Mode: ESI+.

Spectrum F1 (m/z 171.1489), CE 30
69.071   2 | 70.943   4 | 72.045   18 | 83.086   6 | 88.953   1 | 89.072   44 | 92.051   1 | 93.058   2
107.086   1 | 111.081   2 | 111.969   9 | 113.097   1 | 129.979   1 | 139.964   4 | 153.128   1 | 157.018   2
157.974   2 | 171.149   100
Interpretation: C9H19N2O+; most likely C9H18N2O as [M+H]+. No structure assigned. Estimated probability 0.97. tR 10.9 min.
Possible structures for C9H18N2O [M+H]+ (probability): 3-Cyclohexyl-1,1-dimethylurea, CN(C)C(=O)NC1CCCCC1: 34%; none of these: 66%
Peak assignments: 69.071 C5H9+ (loss of C4H10N2O); 72.045 C3H6NO+ (loss of C6H13N); 83.086 C6H11+ (loss of C3H8N2O); 89.072 C3H9N2O+ (loss of C6H10); 171.149 C9H19N2O+ (precursor)

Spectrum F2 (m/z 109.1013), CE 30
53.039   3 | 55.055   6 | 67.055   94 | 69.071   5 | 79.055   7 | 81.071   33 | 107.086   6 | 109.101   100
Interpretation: The ion is C8H13+. Possibly formed in the source. Estimated probability 1.00. tR 10.8 min.
Peak assignments: 55.055 C4H7+ (loss of C4H6); 67.055 C5H7+ (loss of C3H6); 69.071 C5H9+ (loss of C3H4); 79.055 C6H7+ (loss of C2H6); 81.071 C6H9+ (loss of C2H4); 109.101 C8H13+ (precursor)

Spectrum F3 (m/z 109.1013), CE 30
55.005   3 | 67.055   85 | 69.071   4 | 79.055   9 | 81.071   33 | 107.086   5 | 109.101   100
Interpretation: The ion is C8H13+. Estimated probability 1.00. tR 11.0 min.
Peak assignments: 67.055 C5H7+ (loss of C3H6); 69.071 C5H9+ (loss of C3H4); 79.055 C6H7+ (loss of C2H6); 81.071 C6H9+ (loss of C2H4); 109.101 C8H13+ (precursor)

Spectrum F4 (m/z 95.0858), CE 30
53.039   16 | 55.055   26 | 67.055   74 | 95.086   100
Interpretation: The ion is C7H11+. Possibly formed in the source. Estimated probability 1.00. tR 10.8 min.
Peak assignments: 53.039 C4H5+ (loss of C3H6); 55.055 C4H7+ (loss of C3H4); 67.055 C5H7+ (loss of C2H4); 95.086 C7H11+ (precursor)

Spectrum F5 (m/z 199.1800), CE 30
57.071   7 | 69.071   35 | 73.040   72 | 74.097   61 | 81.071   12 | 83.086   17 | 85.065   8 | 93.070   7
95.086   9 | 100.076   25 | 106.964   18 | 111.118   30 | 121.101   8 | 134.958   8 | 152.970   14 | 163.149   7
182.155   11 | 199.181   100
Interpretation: C11H23N2O+; most likely C11H22N2O as [M+H]+. No structure assigned. Estimated probability 0.90. tR 10.8 min.
Possible structures for C11H22N2O [M+H]+ (probability): 3-cyclohexyl-1,1-diethylurea, CCN(CC)C(=O)NC1CCCCC1: 10%; none of these: 90%
Peak assignments: 57.071 C4H9+ (loss of C7H14N2O); 69.071 C5H9+ (loss of C6H14N2O); 73.040 C2H5N2O+ (loss of C9H18); 74.097 C4H12N+ (loss of C7H11NO); 81.071 C6H9+ (loss of C5H14N2O); 83.086 C6H11+ (loss of C5H12N2O); 85.065 C5H9O+ (loss of C6H14N2); 93.070 C7H9+ (loss of C4H14N2O); 95.086 C7H11+ (loss of C4H12N2O); 100.076 C5H10NO+ (loss of C6H13N); 111.118 C8H15+ (loss of C3H8N2O); 121.101 C9H13+ (loss of C2H10N2O); 182.155 C11H20NO+ (loss of NH3); 199.181 C11H23N2O+ (precursor)

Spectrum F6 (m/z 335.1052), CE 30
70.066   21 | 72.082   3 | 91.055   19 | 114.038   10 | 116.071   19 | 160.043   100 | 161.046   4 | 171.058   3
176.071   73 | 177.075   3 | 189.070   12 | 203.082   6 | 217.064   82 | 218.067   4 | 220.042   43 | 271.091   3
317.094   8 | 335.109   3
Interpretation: Level 2: Penicillin G | C16H18N2O4S | [M+H]+ | CC1(C)SC2C(NC(=O)Cc3ccccc3)C(=O)N2C1C(=O)O. tR 10.8 min.
Peak assignments: 70.066 C4H8N+; 72.082 C4H10N+ valine immonium; 91.055 C7H7+ benzyl/tropylium; 114.038 C5H8NS+; 116.071 C5H10NO2+; 160.043 C6H10NO2S+ (loss of C10H9NO2); 176.071 C10H10NO2+ (loss of C6H9NO2S); 203.082 C11H11N2O2+ (loss of C5H8O2S); 271.091 C15H15N2OS+ (loss of CH2O2 + H2O); 335.109 C16H19N2O4S+ (precursor)

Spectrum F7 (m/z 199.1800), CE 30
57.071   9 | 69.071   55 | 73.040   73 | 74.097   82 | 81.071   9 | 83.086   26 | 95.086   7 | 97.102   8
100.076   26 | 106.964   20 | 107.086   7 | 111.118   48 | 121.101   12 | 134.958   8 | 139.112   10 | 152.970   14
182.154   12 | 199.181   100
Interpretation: C11H23N2O+; most likely C11H22N2O as [M+H]+. No structure assigned. Estimated probability 0.90. tR 11.0 min.
Possible structures for C11H22N2O [M+H]+ (probability): 3-cyclohexyl-1,1-diethylurea, CCN(CC)C(=O)NC1CCCCC1: 10%; none of these: 90%
Peak assignments: 57.071 C4H9+ (loss of C7H14N2O); 69.071 C5H9+ (loss of C6H14N2O); 73.040 C2H5N2O+ (loss of C9H18); 74.097 C4H12N+ (loss of C7H11NO); 81.071 C6H9+ (loss of C5H14N2O); 83.086 C6H11+ (loss of C5H12N2O); 95.086 C7H11+ (loss of C4H12N2O); 97.102 C7H13+ (loss of C4H10N2O); 100.076 C5H10NO+ (loss of C6H13N); 107.086 C8H11+ (loss of C3H12N2O); 111.118 C8H15+ (loss of C3H8N2O); 121.101 C9H13+ (loss of C2H10N2O); 139.112 C9H15O+ (loss of C2H8N2); 182.154 C11H20NO+ (loss of NH3); 199.181 C11H23N2O+ (precursor)

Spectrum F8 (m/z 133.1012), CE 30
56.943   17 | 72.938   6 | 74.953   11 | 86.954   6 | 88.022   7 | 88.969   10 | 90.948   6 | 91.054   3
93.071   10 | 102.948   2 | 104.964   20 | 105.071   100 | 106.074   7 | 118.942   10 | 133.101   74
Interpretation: The ion is C10H13+. Estimated probability 0.99. tR 10.9 min.
Peak assignments: 93.071 C7H9+ (loss of C3H4); 105.071 C8H9+ (loss of C2H4); 133.101 C10H13+ (precursor)

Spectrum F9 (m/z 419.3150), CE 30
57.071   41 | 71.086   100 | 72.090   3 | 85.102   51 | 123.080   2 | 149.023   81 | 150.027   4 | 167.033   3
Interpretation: The ion is best explained as C26H43O4+. tR 10.8 min.
Peak assignments: 57.071 C4H9+; 71.086 C5H11+; 85.102 C6H13+; 149.023 C8H5O3+

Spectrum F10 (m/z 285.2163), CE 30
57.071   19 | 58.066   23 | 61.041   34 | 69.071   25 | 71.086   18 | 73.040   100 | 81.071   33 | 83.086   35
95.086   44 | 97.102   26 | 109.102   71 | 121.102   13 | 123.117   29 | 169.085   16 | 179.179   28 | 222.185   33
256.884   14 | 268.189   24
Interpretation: Ion C15H29N2O3+; neutral C15H28N2O3, RDBE 3; structure open. tR 10.8 min.
Peak assignments: 57.071 C4H9+; 58.066 C3H8N+; 69.071 C5H9+; 71.086 C5H11+; 73.040 C2H5N2O+; 81.071 C6H9+; 83.086 C6H11+; 95.086 C7H11+ (loss of C8H18N2O3); 97.102 C7H13+ (loss of C8H16N2O3); 109.102 C8H13+ (loss of C7H16N2O3); 121.102 C9H13+ (loss of C6H16N2O3); 123.117 C9H15+ (loss of C6H14N2O3)

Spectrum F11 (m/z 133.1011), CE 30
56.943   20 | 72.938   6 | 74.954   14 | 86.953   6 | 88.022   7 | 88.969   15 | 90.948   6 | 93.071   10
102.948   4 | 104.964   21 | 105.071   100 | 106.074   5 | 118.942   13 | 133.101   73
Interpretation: The ion is C10H13+. Estimated probability 0.99. tR 10.8 min.
Peak assignments: 93.071 C7H9+ (loss of C3H4); 105.071 C8H9+ (loss of C2H4); 133.101 C10H13+ (precursor)

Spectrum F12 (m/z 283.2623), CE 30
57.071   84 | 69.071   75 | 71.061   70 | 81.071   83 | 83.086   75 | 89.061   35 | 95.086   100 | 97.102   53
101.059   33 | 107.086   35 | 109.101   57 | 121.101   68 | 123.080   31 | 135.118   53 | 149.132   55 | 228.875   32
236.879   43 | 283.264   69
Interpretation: C18H35O2+; most likely C18H34O2 as [M+H]+. No structure assigned. Estimated probability 1.00. tR 10.8 min.
Peak assignments: 57.071 C4H9+; 69.071 C5H9+; 81.071 C6H9+; 83.086 C6H11+; 95.086 C7H11+ (loss of C11H24O2); 97.102 C7H13+ (loss of C11H22O2); 101.059 C5H9O2+ (loss of C13H26); 107.086 C8H11+ (loss of C10H24O2); 109.101 C8H13+ (loss of C10H22O2); 121.101 C9H13+ (loss of C9H22O2); 123.080 C8H11O+ (loss of C10H24O); 135.118 C10H15+ (loss of C8H20O2); 149.132 C11H17+ (loss of C7H18O2); 283.264 C18H35O2+ (precursor)

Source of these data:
Organism: Homo sapiens
Acquired on: Agilent 6545 QTOF
Run details: strain: MDA-MB-231; extract: 80% methanol; genotype: KDM2B knockdown (shKDM2B); material: breast cancer cells; chromatography: Reversed phase; Agilent InfityLab Poroshell 120 SB-C18 (100 x 2.1mm, 2.7um)
Title: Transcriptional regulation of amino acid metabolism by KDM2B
